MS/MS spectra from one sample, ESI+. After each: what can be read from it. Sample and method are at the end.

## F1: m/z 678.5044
537.486 (100, C34H65O4+), 538.490 (40), 539.493 (11), 125.131 (9, C9H17+), 109.102 (8, C8H13+), 313.272 (7, C19H37O3+), 282.281 (7, C18H36NO+), 239.232 (6), 268.263 (5, C17H34NO+), 302.135 (4, C10H25NO7P+), 301.141 (4), 151.150 (4, C11H19+), 509.464 (4), 299.257 (4), 111.117 (3), 95.086 (3), 240.260 (3), 500.984 (3), 165.168 (3), 211.204 (3), 179.177 (3), 121.063 (3), 123.120 (3), 133.082 (3), 454.298 (3), 137.133 (3), 182.893 (3), 235.252 (3)
Result: PE 31:0, C36H72NO8P, [M+H]+; phosphatidylethanolamine by its class-specific fragments. Retention 18.6 min.

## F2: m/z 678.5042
537.484 (100, C34H65O4+), 538.490 (43), 239.237 (11, C16H31O+), 268.262 (11, C17H34NO+), 151.146 (7), 300.272 (6, C21H34N+), 539.492 (6), 313.272 (5, C19H37O3+), 536.474 (5), 137.133 (4, C10H17+), 109.103 (4), 123.115 (4, C9H15+), 299.253 (3), 311.306 (3), 208.217 (3), 141.166 (3), 535.475 (3), 206.009 (3), 371.235 (3), 540.495 (3), 93.071 (3), 94.855 (3), 233.126 (3), 208.137 (2), 249.115 (2), 296.293 (2), 137.159 (2), 121.074 (2)
Result: PE 31:0, C36H72NO8P, [M+H]+; phosphatidylethanolamine by its class-specific fragments. Retention 18.6 min.

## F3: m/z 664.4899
523.469 (100, C33H63O4+), 524.477 (36), 525.480 (21), 622.025 (18), 268.254 (17), 343.227 (16), 123.118 (15, C9H15+), 291.229 (15, C19H31O2+), 363.293 (12), 365.133 (10), 349.231 (9), 282.280 (9, C18H36NO+), 225.215 (9), 327.226 (9), 328.238 (9), 125.132 (8, C9H17+), 184.073 (8, C5H15NO4P+), 299.254 (8), 137.127 (8), 185.175 (8), 301.130 (8), 223.964 (8), 357.203 (8), 151.142 (8), 329.058 (8), 196.019 (7), 207.210 (7, C15H27+), 568.970 (7)
Result: Ion formula C35H71NO8P+; adduct and structure open. Class: Glycerophospholipids. Retention 18.7 min.

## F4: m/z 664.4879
523.470 (100, C33H63O4+), 524.479 (65), 299.258 (43, C18H35O3+), 622.023 (31), 525.471 (29), 206.097 (19, C15H12N+), 137.137 (19), 335.257 (17, C21H35O3+), 524.531 (16), 111.115 (14), 367.271 (14), 343.218 (12), 135.116 (12, C10H15+), 273.082 (11), 351.251 (11, C21H35O4+), 95.089 (11), 333.238 (11), 578.286 (10), 321.272 (10), 340.198 (10), 271.085 (9), 225.239 (9), 328.185 (9), 189.016 (9), 337.121 (9), 540.007 (9), 309.282 (8, C20H37O2+), 335.217 (8)
Result: Lipid: PE 30:0 (C35H70NO8P, [M+H]+). Retention 18.8 min.

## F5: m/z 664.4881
523.471 (100, C33H63O4+), 622.032 (27), 524.472 (27), 351.252 (24, C21H35O4+), 335.217 (18), 137.134 (16, C10H17+), 525.488 (16, C33H65O4+), 109.100 (14, C8H13+), 268.262 (13, C17H34NO+), 239.238 (13, C16H31O+), 540.004 (12), 123.123 (10), 333.280 (10, C22H37O2+), 352.244 (10), 337.267 (9), 177.122 (9), 152.153 (8), 299.252 (8), 328.234 (8), 335.254 (8), 261.047 (8), 144.076 (7), 564.228 (7), 117.053 (7), 285.213 (7), 336.228 (7, C16H35NO4P+), 337.191 (7, C19H30O3P+), 365.272 (7)
Result: Level 3: PE 30:0 | C35H70NO8P | [M+H]+. Retention 18.8 min.

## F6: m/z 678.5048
537.485 (100, C34H65O4+), 538.488 (43), 539.494 (11), 239.236 (10, C16H31O+), 123.119 (8, C9H15+), 313.274 (8, C19H37O3+), 299.256 (7, C18H35O3+), 109.100 (7, C8H13+), 268.264 (7, C17H34NO+), 282.282 (6, C18H36NO+), 95.083 (6), 151.150 (6, C11H19+), 540.495 (5), 351.241 (4), 98.104 (4), 137.133 (4), 300.259 (4), 111.116 (3), 454.291 (3), 365.266 (3), 97.103 (3), 95.107 (3), 139.154 (3), 469.337 (3), 535.467 (3), 249.287 (3), 209.228 (2), 126.132 (2)
Result: [M+H]+ of PE 31:0, C36H72NO8P (rule-based lipid annotation). Retention 19.1 min.

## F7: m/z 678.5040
537.483 (100), 538.489 (49), 239.234 (15), 109.101 (12, C8H13+), 137.132 (10, C10H17+), 313.272 (8, C19H37O3+), 299.255 (7, C18H35O3+), 539.492 (6), 268.263 (6, C17H34NO+), 123.118 (5, C9H15+), 225.221 (5, C15H29O+), 537.567 (5), 351.252 (4, C21H35O4+), 240.237 (4), 95.087 (4), 151.145 (4), 301.214 (4), 282.271 (4), 97.101 (3), 257.061 (3), 536.471 (3), 96.091 (3), 211.142 (3), 221.206 (3), 202.045 (3), 285.243 (3), 221.262 (3), 350.262 (3)
Result: Fragments are those of a phosphatidylethanolamine. Mass fits PE 31:0, C36H72NO8P, as [M+H]+. Retention 19.1 min.

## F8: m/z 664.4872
622.024 (100), 523.471 (47, C33H63O4+), 396.093 (20), 268.275 (16), 192.184 (12), 233.141 (11), 95.082 (11), 559.654 (11), 137.136 (10), 185.892 (10), 441.267 (10), 284.811 (10), 456.856 (9), 623.028 (9), 289.791 (9), 369.198 (9), 430.960 (9), 334.943 (8), 524.465 (8), 475.980 (8), 315.184 (8), 384.805 (8), 389.063 (8), 189.933 (8), 299.253 (8), 218.054 (7), 175.005 (7), 184.894 (7)
Result: Fragments are those of a phosphatidylethanolamine. Mass fits PE 30:0, C35H70NO8P, as [M+H]+. Only the total of carbons and double bonds is known. Retention 19.4 min.

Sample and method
Acquired on: maXis
Study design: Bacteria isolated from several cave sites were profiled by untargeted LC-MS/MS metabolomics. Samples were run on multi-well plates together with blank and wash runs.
Run type: blank
Dataset: Cave Bacteria Metabolic Profiling
MassIVE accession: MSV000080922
